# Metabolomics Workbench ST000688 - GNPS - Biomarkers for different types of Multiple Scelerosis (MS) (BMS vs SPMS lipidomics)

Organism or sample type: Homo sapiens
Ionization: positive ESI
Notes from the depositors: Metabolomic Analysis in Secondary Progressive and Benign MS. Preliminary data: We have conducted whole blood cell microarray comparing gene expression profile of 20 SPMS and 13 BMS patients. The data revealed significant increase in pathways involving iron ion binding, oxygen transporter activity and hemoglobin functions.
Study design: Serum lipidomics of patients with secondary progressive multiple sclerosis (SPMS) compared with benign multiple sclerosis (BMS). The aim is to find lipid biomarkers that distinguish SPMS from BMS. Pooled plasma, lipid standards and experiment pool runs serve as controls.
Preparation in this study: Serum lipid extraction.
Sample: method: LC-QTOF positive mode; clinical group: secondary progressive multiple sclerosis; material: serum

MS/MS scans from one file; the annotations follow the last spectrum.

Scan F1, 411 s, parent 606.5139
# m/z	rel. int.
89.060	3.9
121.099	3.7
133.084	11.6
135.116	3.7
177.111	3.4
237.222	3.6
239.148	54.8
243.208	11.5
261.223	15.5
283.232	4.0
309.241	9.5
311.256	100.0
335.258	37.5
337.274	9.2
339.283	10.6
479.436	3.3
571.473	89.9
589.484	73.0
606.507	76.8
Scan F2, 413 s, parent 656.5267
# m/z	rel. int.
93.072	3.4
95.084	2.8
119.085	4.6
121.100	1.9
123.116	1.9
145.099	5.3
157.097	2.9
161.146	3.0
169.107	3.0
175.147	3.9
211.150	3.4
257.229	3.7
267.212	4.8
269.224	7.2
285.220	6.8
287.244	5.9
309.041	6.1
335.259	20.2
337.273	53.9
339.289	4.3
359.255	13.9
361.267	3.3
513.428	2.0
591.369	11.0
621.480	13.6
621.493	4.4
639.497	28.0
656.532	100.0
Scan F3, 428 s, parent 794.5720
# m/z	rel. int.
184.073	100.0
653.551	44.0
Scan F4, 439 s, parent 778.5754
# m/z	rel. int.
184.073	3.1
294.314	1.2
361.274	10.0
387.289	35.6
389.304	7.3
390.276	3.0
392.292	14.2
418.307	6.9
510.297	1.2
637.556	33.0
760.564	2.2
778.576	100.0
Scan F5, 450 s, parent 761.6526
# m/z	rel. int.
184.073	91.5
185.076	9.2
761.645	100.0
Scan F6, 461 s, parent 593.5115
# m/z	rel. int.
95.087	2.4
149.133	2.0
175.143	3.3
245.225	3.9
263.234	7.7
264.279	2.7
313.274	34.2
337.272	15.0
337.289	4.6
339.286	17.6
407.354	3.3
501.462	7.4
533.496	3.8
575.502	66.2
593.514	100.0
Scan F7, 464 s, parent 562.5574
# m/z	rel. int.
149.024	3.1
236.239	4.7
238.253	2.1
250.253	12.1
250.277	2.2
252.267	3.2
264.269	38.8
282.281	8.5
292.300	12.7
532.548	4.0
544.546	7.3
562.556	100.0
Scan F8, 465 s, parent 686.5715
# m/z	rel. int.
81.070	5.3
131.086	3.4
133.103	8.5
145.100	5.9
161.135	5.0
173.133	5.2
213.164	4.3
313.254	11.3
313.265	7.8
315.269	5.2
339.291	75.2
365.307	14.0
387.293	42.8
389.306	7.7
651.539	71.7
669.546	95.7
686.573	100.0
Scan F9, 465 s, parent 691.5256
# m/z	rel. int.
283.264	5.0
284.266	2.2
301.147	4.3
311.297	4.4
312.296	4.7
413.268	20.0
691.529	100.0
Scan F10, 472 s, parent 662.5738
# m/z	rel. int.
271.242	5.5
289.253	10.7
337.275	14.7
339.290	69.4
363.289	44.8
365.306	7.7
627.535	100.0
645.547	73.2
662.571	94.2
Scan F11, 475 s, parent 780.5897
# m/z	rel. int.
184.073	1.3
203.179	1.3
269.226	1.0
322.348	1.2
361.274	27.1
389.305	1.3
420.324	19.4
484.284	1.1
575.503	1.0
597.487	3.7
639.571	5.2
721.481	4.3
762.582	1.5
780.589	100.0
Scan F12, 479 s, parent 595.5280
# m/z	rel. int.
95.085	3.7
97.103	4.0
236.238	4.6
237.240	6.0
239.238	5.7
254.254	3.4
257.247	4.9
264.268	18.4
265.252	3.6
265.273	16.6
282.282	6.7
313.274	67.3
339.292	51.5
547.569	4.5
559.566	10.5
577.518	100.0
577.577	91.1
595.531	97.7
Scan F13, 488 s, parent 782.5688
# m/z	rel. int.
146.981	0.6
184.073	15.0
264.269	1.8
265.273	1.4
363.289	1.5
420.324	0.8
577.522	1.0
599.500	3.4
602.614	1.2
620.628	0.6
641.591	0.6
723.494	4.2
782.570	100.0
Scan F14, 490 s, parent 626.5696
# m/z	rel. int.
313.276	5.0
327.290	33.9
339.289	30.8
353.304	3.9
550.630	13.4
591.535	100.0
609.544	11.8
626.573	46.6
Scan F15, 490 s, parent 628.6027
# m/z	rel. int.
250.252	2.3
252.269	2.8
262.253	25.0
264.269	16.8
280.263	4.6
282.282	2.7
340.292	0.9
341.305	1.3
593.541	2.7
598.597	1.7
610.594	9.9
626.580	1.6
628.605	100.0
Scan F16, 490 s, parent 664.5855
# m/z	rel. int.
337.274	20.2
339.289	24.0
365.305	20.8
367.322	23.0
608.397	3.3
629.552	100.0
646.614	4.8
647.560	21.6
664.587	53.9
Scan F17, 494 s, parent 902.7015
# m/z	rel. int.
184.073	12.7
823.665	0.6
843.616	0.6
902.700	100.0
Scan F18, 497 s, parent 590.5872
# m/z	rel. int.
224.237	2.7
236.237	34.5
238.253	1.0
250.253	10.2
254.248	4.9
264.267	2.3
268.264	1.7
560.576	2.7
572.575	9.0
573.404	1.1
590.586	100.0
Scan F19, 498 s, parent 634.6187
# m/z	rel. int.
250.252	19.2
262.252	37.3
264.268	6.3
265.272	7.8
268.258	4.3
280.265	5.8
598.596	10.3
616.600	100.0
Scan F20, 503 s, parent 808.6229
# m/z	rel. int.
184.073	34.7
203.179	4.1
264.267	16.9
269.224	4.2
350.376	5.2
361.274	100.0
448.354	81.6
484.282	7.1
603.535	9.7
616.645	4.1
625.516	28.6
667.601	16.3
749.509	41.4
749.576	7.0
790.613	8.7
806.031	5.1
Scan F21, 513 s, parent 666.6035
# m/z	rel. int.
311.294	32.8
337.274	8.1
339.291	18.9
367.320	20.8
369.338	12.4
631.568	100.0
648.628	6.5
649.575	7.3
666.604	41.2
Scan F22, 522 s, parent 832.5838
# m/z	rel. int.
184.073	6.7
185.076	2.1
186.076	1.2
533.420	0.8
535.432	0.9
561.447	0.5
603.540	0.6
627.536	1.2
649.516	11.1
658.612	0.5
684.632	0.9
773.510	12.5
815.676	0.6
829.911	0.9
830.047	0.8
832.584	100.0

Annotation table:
F1 (606.5139): Ion C37H68NO5+, likely [M+NH4]+ of C37H64O5; structure open. Likely class: Glycerolipids.
Annotated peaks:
606.507 precursor
589.484 C37H65O5+ loss of NH3
571.473 C37H63O4+ loss of H2O + NH3
337.274 C21H37O3+
335.258 C21H35O3+
311.256 C19H35O3+
309.241 C19H33O3+
261.223 C18H29O+
F2 (656.5267): Formula only (level 4): ion C41H70NO5+; adduct uncertain.
Annotated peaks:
656.532 precursor
639.497 C41H67O5+ loss of NH3
621.493 C41H65O4+ loss of H2O + NH3
359.255 C23H35O3+
339.289 C21H39O3+
337.273 C21H37O3+
335.259 C21H35O3+
285.220 C20H29O+
269.224 C20H29+
267.212 C20H27+
211.150 C16H19+
175.147 C13H19+
119.085 C9H11+
F3 (794.5720): The ion is C45H81NO8P+. Likely class: Glycerophospholipids.
Annotated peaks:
653.551 C43H73O4+
184.073 C5H15NO4P+
F4 (778.5754): The ion is C45H81NO7P+. Likely class: Glycerophospholipids.
Annotated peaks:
778.576 precursor
760.564 C45H79NO6P+ loss of H2O
637.556 C43H73O3+
389.304 C25H41O3+
387.289 C25H39O3+
361.274 C23H37O3+
184.073 C5H15NO4P+
F5 (761.6526): SM 38:0;O2, C43H89N2O6P, [M+H]+; sphingomyelin by its class-specific fragments.
Annotated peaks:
761.645 precursor
184.073 C5H15NO4P+
F6 (593.5115): Ion C37H69O5+, likely [M+H]+ of C37H68O5; structure open. Likely class: Glycerolipids.
Annotated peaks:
593.514 precursor
575.502 C37H67O4+ loss of H2O
533.496 C35H65O3+ loss of C2H4O2
501.462 C34H61O2+ loss of C3H8O3
407.354 C26H47O3+
337.272 C21H37O3+
313.274 C19H37O3+
245.225 C18H29+
F7 (562.5574): Level 3: Cer 37:1;O2 | C37H73NO3 | [M+H-H2O]+. Sum composition; the individual chains are not resolved.
Annotated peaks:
562.556 precursor
544.546 C37H70NO+ loss of H2O
532.548 C36H70NO+ loss of CH2O
292.300 C20H38N+
282.281 C18H36NO+
264.269 C18H34N+
252.267 C17H34N+
250.253 C17H32N+
238.253 C16H32N+
236.239 C16H30N+
F8 (686.5715): [M+NH4]+ of DG 18:1_22:5, C43H72O5 (rule-based lipid annotation). Chain lengths come from the fragments; sn-positions and double-bond positions are open.
Annotated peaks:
686.573 precursor
669.546 C43H73O5+ loss of NH3
651.539 C43H71O4+ loss of H2O + NH3
389.306 C25H41O3+
387.293 C25H39O3+
339.291 C21H39O3+
315.269 C22H35O+
313.254 C22H33O+
213.164 C16H21+
173.133 C13H17+
145.100 C11H13+
81.070 C6H9+
F9 (691.5256): Ion formula probably C43H72NaO5+.
Annotated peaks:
691.529 precursor
311.297 C20H39O2+
283.264 C18H35O2+
F10 (662.5738): [M+NH4]+ of DG 18:1_20:3, C41H72O5 (rule-based lipid annotation). Double-bond positions are not determined.
Annotated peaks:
662.571 precursor
645.547 C41H73O5+ loss of NH3
627.535 C41H71O4+ loss of H2O + NH3
365.306 C23H41O3+
363.289 C23H39O3+
339.290 C21H39O3+
337.275 C21H37O3+
289.253 C20H33O+
271.242 C20H31+
F11 (780.5897): Ion C45H83NO7P+, likely [M+H]+ of C45H82NO7P; structure open. Likely class: Glycerophospholipids.
Annotated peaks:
780.589 precursor
762.582 C45H81NO6P+ loss of H2O
639.571 C43H75O3+
484.284 C25H43NO6P+
389.305 C25H41O3+
361.274 C23H37O3+
322.348 C22H44N+
203.179 C15H23+
184.073 C5H15NO4P+
F12 (595.5280): Ion C37H71O5+, likely [M+H]+ of C37H70O5; structure open. Likely class: Glycerolipids.
Annotated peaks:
595.531 precursor
577.518 C37H69O4+ loss of H2O
339.292 C21H39O3+
313.274 C19H37O3+
257.247 C16H33O2+
239.238 C16H31O+
F13 (782.5688): The ion is C42H82NNaO8P+. Likely class: Glycerophospholipids.
Annotated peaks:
782.570 precursor
723.494 C39H73NaO8P+ loss of C3H9N
641.591 C41H78NaO3+
146.981 C2H5NaO4P+
F14 (626.5696): Lipid: DG 17:0_18:1 (C38H72O5, [M+NH4]+). Chain lengths come from the fragments; sn-positions and double-bond positions are open.
Annotated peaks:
626.573 precursor
609.544 C38H73O5+ loss of NH3
591.535 C38H71O4+ loss of H2O + NH3
339.289 C21H39O3+
327.290 C20H39O3+
313.276 C19H37O3+
F15 (628.6027): ceramide; Cer 42:3;O2; C42H79NO3; [M+H-H2O]+. Sum composition; the individual chains are not resolved.
Annotated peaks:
628.605 precursor
610.594 C42H76NO+ loss of H2O
598.597 C41H76NO+ loss of CH2O
282.282 C18H36NO+
280.263 C18H34NO+
264.269 C18H34N+
262.253 C18H32N+
252.269 C17H34N+
250.252 C17H32N+
F16 (664.5855): Fragments are those of a diacylglycerol. Mass fits DG 38:3, C41H74O5, as [M+NH4]+. Sum composition; the individual chains are not resolved.
Annotated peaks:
664.587 precursor
647.560 C41H75O5+ loss of NH3
629.552 C41H73O4+ loss of H2O + NH3
367.322 C23H43O3+
365.305 C23H41O3+
339.289 C21H39O3+
337.274 C21H37O3+
F17 (902.7015): [M+H]+ of PC O-46:7, C54H96NO7P.
Annotated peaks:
902.700 precursor
184.073 C5H15NO4P+
F18 (590.5872): The ion is C39H76NO2+. Likely class: Sphingolipids.
Annotated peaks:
590.586 precursor
572.575 C39H74NO+ loss of H2O
560.576 C38H74NO+ loss of CH2O
268.264 C17H34NO+
264.267 C18H34N+
254.248 C16H32NO+
250.253 C17H32N+
236.237 C16H30N+
224.237 C15H30N+
F19 (634.6187): Ion C41H80NO3+, likely [M+H]+ of C41H79NO3; structure open.
Annotated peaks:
616.600 C41H78NO2+ loss of H2O
598.596 C41H76NO+ loss of 2 H2O
280.265 C18H34NO+
264.268 C18H34N+
262.252 C18H32N+
250.252 C17H32N+
F20 (808.6229): The ion is C47H87NO7P+. Likely class: Glycerophospholipids.
Annotated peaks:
790.613 C47H85NO6P+ loss of H2O
667.601 C45H79O3+
603.535 C39H71O4+
484.282 C25H43NO6P+
448.354 C24H51NO4P+
361.274 C23H37O3+
350.376 C24H48N+
269.224 C20H29+
264.267 C18H34N+
203.179 C15H23+
184.073 C5H15NO4P+
F21 (666.6035): Level 3: DG 38:2 | C41H76O5 | [M+NH4]+.
Annotated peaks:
666.604 precursor
649.575 C41H77O5+ loss of NH3
631.568 C41H75O4+ loss of H2O + NH3
369.338 C23H45O3+
367.320 C23H43O3+
339.291 C21H39O3+
337.274 C21H37O3+
311.294 C20H39O2+
F22 (832.5838): Ion C48H83NO8P+, likely [M+H]+ of C48H82NO8P; structure open. Likely class: Glycerophospholipids.
Annotated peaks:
832.584 precursor
773.510 C45H74O8P+ loss of C3H9N
684.632 C45H82NO3+
658.612 C43H80NO3+
627.536 C41H71O4+
603.540 C39H71O4+
533.420 C33H57O5+
184.073 C5H15NO4P+
